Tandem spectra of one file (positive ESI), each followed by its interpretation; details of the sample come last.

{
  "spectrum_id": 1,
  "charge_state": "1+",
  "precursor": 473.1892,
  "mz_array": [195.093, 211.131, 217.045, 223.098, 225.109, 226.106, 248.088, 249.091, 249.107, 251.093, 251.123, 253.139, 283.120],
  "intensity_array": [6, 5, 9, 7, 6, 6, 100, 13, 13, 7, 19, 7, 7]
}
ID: C22H30N2NaO8+; most likely C11H15NO4 as [2M+Na]+. No structure assigned. This ion alone may not settle the call. Retention 2.7 min.
Fragment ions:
- 211.131: C10H20NaO3+
- 217.045: C7H9N2O6+
- 225.109: C10H18NaO4+
- 226.106: C11H16NO4+
- 248.088: C11H15NNaO4+
- 249.107: C9H17N2O6+
- 251.123: C9H19N2O6+
- 253.139: C9H21N2O6+

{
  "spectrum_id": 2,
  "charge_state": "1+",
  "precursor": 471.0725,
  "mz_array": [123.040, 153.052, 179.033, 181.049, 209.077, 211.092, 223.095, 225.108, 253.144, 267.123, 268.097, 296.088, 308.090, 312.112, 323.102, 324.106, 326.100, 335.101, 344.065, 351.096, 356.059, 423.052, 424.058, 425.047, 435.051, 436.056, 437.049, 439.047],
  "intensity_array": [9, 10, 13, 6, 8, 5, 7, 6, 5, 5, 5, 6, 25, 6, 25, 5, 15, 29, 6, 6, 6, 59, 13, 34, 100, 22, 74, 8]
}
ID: C20H13FKN8O3+ fits the precursor and fragments; [M+K]+ of C20H13FN8O3. Structure not assigned. Retention 3.0 min.
Fragment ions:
- 296.088: C13H10N7O2+
- 323.102: C19H11N6+
- 326.100: C14H12N7O3+
- 335.101: C17H13N5O3+•
- 344.065: C15H11KN7O+
- 423.052: C19H9FKN8O+ (CH4O2 lost)
- 437.049: C19H10KN8O3+ (CH3F lost)
- 439.047: C19H9FKN8O2+ (CH4O lost)

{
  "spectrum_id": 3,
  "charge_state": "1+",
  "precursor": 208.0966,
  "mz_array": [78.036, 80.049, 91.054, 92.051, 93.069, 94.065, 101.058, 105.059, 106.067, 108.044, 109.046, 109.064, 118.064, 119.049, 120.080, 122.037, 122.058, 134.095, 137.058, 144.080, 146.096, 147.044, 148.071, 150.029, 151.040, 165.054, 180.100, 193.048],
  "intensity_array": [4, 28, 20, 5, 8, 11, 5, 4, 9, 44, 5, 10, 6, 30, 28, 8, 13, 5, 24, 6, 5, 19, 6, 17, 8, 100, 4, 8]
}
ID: The ion is C11H14NO3+. Retention 2.7 min.
Fragment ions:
- 80.049: C5H6N+
- 91.054: C7H7+
- 93.069: C7H9+
- 94.065: C6H8N+
- 108.044: C6H6NO+
- 109.064: C7H9O+ (C4H5NO2 lost)
- 118.064: C8H8N+ (C3H6O3 lost)
- 119.049: C8H7O+ (C3H7NO2 lost)
- 120.080: C8H10N+ (C3H4O3 lost)
- 144.080: C10H10N+ (CH2O2 + H2O lost)
- 146.096: C10H12N+ (CH2O3 lost)
- 147.044: C9H7O2+ (C2H7NO lost)
- 165.054: C9H9O3+ (C2H5N lost)

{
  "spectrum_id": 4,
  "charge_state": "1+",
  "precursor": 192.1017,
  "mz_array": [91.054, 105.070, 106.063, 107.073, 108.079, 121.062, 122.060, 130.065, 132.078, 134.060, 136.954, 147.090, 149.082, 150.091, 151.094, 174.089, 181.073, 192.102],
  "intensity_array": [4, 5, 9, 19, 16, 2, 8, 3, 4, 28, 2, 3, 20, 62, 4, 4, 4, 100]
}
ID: The ion is C11H14NO2+. Class: Pyridines and derivatives. Retention 2.4 min.
Fragment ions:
- 91.054: C7H7+
- 105.070: C8H9+ (C3H5NO2 lost)
- 107.073: C7H9N+•
- 122.060: C7H8NO+ (C4H6O lost)
- 130.065: C9H8N+ (C2H6O2 lost)
- 134.060: C8H8NO+ (C3H6O lost)
- 149.082: C9H11NO+•
- 150.091: C9H12NO+ (C2H2O lost)
- 192.102: C11H14NO2+ precursor

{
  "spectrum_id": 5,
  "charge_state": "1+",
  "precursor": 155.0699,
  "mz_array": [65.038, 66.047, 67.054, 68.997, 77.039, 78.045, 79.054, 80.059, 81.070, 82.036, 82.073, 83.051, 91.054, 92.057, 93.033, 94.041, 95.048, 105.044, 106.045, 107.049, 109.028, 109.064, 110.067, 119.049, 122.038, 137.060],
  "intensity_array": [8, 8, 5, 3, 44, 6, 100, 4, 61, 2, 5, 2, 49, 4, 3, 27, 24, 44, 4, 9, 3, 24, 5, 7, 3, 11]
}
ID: C8H11O3+; most likely C8H10O3 as [M+H]+. No structure assigned. Retention 0.8 min.
Fragment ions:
- 65.038: C5H5+ (C3H6O3 lost)
- 67.054: C5H7+ (C3H4O3 lost)
- 77.039: C6H5+ (C2H6O3 lost)
- 79.054: C6H7+ (C2H4O3 lost)
- 81.070: C6H9+ (C2H2O3 lost)
- 91.054: C7H7+ (CH2O2 + H2O lost)
- 94.041: C6H6O+•
- 95.048: C6H7O+ (C2H4O2 lost)
- 109.064: C7H9O+ (CH2O2 lost)
- 119.049: C8H7O+ (2 H2O lost)
- 137.060: C8H9O2+ (H2O lost)
Ranked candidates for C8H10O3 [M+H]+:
- 9% 6-hydroxy-3-(2-hydroxyethyl)cyclohexa-2,4-dien-1-one, O=C1C=C(CCO)C=CC1O
- 7% Cc1oc(=O)ccc1CCO (in silico)
- 84% none of these

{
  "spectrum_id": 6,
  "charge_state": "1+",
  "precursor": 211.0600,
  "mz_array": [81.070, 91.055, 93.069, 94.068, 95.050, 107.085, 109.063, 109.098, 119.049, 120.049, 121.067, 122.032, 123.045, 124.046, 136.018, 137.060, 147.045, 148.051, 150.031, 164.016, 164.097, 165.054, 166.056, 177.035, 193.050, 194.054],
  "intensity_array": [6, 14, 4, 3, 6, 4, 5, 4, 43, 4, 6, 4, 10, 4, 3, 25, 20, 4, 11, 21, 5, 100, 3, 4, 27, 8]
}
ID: C10H11O5+; most likely C10H10O5 as [M+H]+. No structure assigned. Class: Benzene and substituted derivatives. Retention 2.5 min.
Fragment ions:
- 81.070: C6H9+
- 91.055: C7H7+
- 119.049: C8H7O+ (C2H4O4 lost)
- 137.060: C8H9O2+ (C2H2O3 lost)
- 150.031: C8H6O3+•
- 165.054: C9H9O3+ (CH2O2 lost)
- 193.050: C10H9O4+ (H2O lost)

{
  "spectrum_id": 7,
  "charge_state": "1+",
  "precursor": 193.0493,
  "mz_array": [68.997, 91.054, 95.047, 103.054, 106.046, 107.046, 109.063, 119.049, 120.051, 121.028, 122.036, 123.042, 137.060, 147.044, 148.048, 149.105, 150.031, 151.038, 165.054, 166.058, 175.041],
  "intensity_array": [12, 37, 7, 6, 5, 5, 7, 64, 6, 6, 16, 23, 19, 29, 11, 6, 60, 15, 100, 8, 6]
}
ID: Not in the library, but it fragments like 4,6,8-trihydroxy-3-methyl-3,4-dihydroisochromen-1-one (CC1OC(=O)c2c(O)cc(O)cc2C1O) offset by -18.0106 = -H2O. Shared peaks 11, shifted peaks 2. That gives C10H9O4+. The formula is firmer than the structure. Retention 2.7 min.
Fragment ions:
- 91.054: C7H7+
- 103.054: C8H7+ (C2H2O4 lost)
- 119.049: C8H7O+ (C2H2O3 lost)
- 121.028: C7H5O2+ (C3H4O2 lost)
- 122.036: C7H6O2+•
- 137.060: C8H9O2+ (C2O2 lost)
- 147.044: C9H7O2+ (CH2O2 lost)
- 150.031: C8H6O3+•
- 151.038: C8H7O3+ (C2H2O lost)
- 165.054: C9H9O3+ (CO lost)

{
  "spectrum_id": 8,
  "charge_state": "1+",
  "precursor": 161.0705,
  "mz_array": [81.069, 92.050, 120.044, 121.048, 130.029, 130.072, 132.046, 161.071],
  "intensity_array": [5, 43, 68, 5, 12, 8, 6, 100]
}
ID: The ion is C9H9N2O+. Class: Diazanaphthalenes. Retention 2.5 min.
Fragment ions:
- 92.050: C6H6N+ (C3H3NO lost)
- 120.044: C7H6NO+ (C2H3N lost)
- 161.071: C9H9N2O+ precursor

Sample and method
Organism: Aspergillus fimeti
Acquired on: impact HD
Preparation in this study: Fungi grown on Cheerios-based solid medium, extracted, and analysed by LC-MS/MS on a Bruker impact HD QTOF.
Sample metadata: material: fungal culture extract; medium: Cheerios-based medium
Title: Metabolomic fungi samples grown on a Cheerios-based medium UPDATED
Keywords: Metabolomic, fungi, Microbes, Cheerios
